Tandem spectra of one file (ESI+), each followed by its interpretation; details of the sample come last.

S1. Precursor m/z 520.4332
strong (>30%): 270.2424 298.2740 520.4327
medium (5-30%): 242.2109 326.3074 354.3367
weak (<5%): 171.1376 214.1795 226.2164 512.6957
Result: C30H59NNaO4+; most likely C30H59NO4 as [M+Na]+. No structure assigned. Class: Fatty Acyls. This ion alone may not settle the call. Retention 620 s.
Peaks:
242.2109 = C14H28NO2+
270.2424 = C16H32NO2+
298.2740 = C18H36NO2+
354.3367 = C22H44NO2+
520.4327 = C30H59NNaO4+ precursor

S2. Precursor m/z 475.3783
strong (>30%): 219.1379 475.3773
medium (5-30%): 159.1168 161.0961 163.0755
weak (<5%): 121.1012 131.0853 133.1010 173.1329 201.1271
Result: Composition C30H51O4+; not identified further. Retention 622 s.
Peaks:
131.0853 = C10H11+
159.1168 = C12H15+
161.0961 = C11H13O+
163.0755 = C10H11O2+
173.1329 = C13H17+
219.1379 = C14H19O2+
475.3773 = C30H51O4+ precursor

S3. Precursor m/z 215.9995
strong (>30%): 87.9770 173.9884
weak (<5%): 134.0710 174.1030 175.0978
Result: Not annotated. Retention 624 s.

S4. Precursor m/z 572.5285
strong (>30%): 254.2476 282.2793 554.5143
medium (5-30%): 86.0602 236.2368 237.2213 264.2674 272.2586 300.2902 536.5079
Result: C34H70NO5+; most likely C34H69NO5 as [M+H]+. No structure assigned. Class: Sphingolipids. Retention 630 s.
Peaks:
86.0602 = C4H8NO+
236.2368 = C16H30N+
237.2213 = C16H29O+
254.2476 = C16H32NO+
264.2674 = C18H34N+
272.2586 = C16H34NO2+
282.2793 = C18H36NO+
300.2902 = C18H38NO2+
554.5143 = C34H68NO4+ (H2O lost)

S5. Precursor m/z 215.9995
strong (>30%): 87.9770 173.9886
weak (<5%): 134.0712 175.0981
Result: No confident match or formula. Retention 630 s.

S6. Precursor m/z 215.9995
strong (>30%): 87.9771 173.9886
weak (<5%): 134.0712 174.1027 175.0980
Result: Unassigned. Retention 642 s.

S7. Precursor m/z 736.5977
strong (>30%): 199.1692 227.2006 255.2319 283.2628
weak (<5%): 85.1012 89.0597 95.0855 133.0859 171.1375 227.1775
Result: C40H82NO10+; most likely C40H78O10 as [M+NH4]+. No structure assigned. Retention 651 s.
Peaks:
199.1692 = C12H23O2+
227.2006 = C14H27O2+
255.2319 = C16H31O2+
283.2628 = C18H35O2+
Candidates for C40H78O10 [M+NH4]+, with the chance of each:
CCCCCCCCCCCCCC(=O)OCCOCCOCCOCCOCCOCCOCCOC(=O)CCCCCCCCCCC (in silico), p=0.19
something else, p=0.81

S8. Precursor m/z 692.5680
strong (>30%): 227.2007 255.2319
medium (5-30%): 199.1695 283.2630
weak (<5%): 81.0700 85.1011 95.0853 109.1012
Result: C38H78NO9+; most likely C38H74O9 as [M+NH4]+. No structure assigned. Retention 654 s.
Peaks:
199.1695 = C12H23O2+
227.2007 = C14H27O2+
255.2319 = C16H31O2+
283.2630 = C18H35O2+
Candidates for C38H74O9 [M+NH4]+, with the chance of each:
CCCCCCCCCCCCCC(=O)OCCOCCOCCOCCOCCOCCOC(=O)CCCCCCCCCCC (in silico), p=0.22
something else, p=0.78

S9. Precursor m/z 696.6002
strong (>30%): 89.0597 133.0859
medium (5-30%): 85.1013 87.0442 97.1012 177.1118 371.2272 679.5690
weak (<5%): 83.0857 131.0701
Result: C38H82NO9+; most likely C38H78O9 as [M+NH4]+. No structure assigned. Class: Organooxygen compounds. Retention 658 s.
Peaks:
83.0857 = C6H11+
85.1013 = C6H13+
87.0442 = C4H7O2+
97.1012 = C7H13+
131.0701 = C6H11O3+
371.2272 = C16H35O9+
679.5690 = C38H79O9+ (NH3 lost)
Candidates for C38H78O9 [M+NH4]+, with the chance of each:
CCCCCCCCCCCCCCCCCCCCCCOCCOCCOCCOCCOCCOCCOCCOCCO (in silico), p=0.18
something else, p=0.82

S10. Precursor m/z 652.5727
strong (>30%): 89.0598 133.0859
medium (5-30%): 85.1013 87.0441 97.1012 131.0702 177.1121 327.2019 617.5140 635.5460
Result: C36H78NO8+; most likely C36H74O8 as [M+NH4]+. No structure assigned. Retention 659 s.
Peaks:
85.1013 = C6H13+
87.0441 = C4H7O2+
97.1012 = C7H13+
131.0702 = C6H11O3+
327.2019 = C14H31O8+
635.5460 = C36H75O8+ (NH3 lost)
Candidates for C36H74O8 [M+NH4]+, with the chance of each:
CCCCCCCCCCCCCCCCCCCCCCOCCOCCOCCOCCOCCOCCOCCO (in silico), p=0.17
something else, p=0.83

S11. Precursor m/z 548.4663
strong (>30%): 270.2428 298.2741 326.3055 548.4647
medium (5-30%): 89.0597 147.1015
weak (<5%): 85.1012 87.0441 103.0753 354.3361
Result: Composition C32H63NNaO4+; not identified further. This ion alone may not settle the call. Retention 660 s.
Peaks:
85.1012 = C6H13+
87.0441 = C4H7O2+
103.0753 = C5H11O2+
147.1015 = C7H15O3+
270.2428 = C16H32NO2+
298.2741 = C18H36NO2+
326.3055 = C20H40NO2+
354.3361 = C22H44NO2+
548.4647 = C32H63NNaO4+ precursor

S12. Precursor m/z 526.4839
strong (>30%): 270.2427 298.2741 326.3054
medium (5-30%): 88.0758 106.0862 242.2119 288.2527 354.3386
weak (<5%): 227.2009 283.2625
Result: Composition C32H64NO4+; not identified further. Retention 661 s.
Peaks:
88.0758 = C4H10NO+
106.0862 = C4H12NO2+
227.2009 = C14H27O2+
242.2119 = C14H28NO2+
270.2427 = C16H32NO2+
283.2625 = C18H35O2+
288.2527 = C16H34NO3+
298.2741 = C18H36NO2+
326.3054 = C20H40NO2+

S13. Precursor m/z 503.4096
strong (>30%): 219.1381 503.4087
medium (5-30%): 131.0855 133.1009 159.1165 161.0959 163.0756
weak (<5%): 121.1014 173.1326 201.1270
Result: Best ion formula, uncertain: C32H55O4+. Retention 662 s.
Peaks:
121.1014 = C9H13+
131.0855 = C10H11+
159.1165 = C12H15+
161.0959 = C11H13O+
163.0756 = C10H11O2+
173.1326 = C13H17+
201.1270 = C14H17O+
219.1381 = C14H19O2+
503.4087 = C32H55O4+ precursor

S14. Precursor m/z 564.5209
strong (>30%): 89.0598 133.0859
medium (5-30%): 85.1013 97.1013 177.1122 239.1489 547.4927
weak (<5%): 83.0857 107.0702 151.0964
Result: C32H70NO6+; most likely C32H66O6 as [M+NH4]+. No structure assigned. Class: Organooxygen compounds. Retention 663 s.
Peaks:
83.0857 = C6H11+
85.1013 = C6H13+
97.1013 = C7H13+
107.0702 = C4H11O3+
151.0964 = C6H15O4+
239.1489 = C10H23O6+
547.4927 = C32H67O6+ (NH3 lost)
Candidates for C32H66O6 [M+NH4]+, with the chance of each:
2-[2-[2-[2-(2-docosoxyethoxy)ethoxy]ethoxy]ethoxy]ethanol, CCCCCCCCCCCCCCCCCCCCCCOCCOCCOCCOCCOCCO, p=0.49
CCCCCCCCCCCCOCCOCCOCCOCCOCCOCCCCCCCCCC, p=0.04
something else, p=0.47

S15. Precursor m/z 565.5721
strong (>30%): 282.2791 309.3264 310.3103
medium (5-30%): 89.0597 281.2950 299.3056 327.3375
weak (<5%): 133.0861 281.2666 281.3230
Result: No confident match or formula. Retention 665 s.

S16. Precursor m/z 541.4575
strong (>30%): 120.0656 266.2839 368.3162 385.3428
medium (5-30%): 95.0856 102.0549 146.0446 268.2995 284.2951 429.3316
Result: Best ion formula, uncertain: C31H61N2O5+. Retention 666 s.
Peaks:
95.0856 = C7H11+
102.0549 = C4H8NO2+
120.0656 = C4H10NO3+
146.0446 = C5H8NO4+
266.2839 = C18H36N+
268.2995 = C18H38N+
284.2951 = C18H38NO+
368.3162 = C22H42NO3+
385.3428 = C22H45N2O3+
429.3316 = C23H45N2O5+

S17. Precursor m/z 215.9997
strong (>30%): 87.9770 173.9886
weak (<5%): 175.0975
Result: Unknown. Retention 667 s.

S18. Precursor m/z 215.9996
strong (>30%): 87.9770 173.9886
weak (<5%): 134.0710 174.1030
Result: Unknown. Retention 672 s.

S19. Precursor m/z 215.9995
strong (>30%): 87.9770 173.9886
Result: Unassigned. Retention 678 s.

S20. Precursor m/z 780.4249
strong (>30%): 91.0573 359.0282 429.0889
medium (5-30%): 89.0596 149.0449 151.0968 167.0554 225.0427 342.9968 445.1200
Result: Unassigned. Retention 678 s.

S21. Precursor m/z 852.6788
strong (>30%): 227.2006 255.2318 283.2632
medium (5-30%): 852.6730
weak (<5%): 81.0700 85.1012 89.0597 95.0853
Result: C46H94NO12+; most likely C46H90O12 as [M+NH4]+. No structure assigned. Retention 679 s.
Peaks:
227.2006 = C14H27O2+
255.2318 = C16H31O2+
283.2632 = C18H35O2+
852.6730 = C46H94NO12+ precursor
Candidates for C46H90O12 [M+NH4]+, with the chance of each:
CCCCCCCCCCCCCCCC(=O)OCCOCCOCCOCCOCCOCCOCCOCCOCCOC(=O)CCCCCCCCCCC, p=0.48
CCCCCCCCCCCCCC(=O)OCCOCCOCCOCCOCCOCCOCCOCCOCCOC(=O)CCCCCCCCCCCCC (in silico), p=0.06
something else, p=0.46

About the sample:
Species: Tunicata
Instrument: Q Exactive
Preparation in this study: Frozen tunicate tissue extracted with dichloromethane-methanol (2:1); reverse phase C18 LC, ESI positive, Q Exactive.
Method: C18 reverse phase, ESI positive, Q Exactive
Material: tunicate tissue
Strain: Didemnum sp - Orange
Extract: dichloromethane-methanol (2:1)
Project: IIN OSU South African Tunicate samples curated
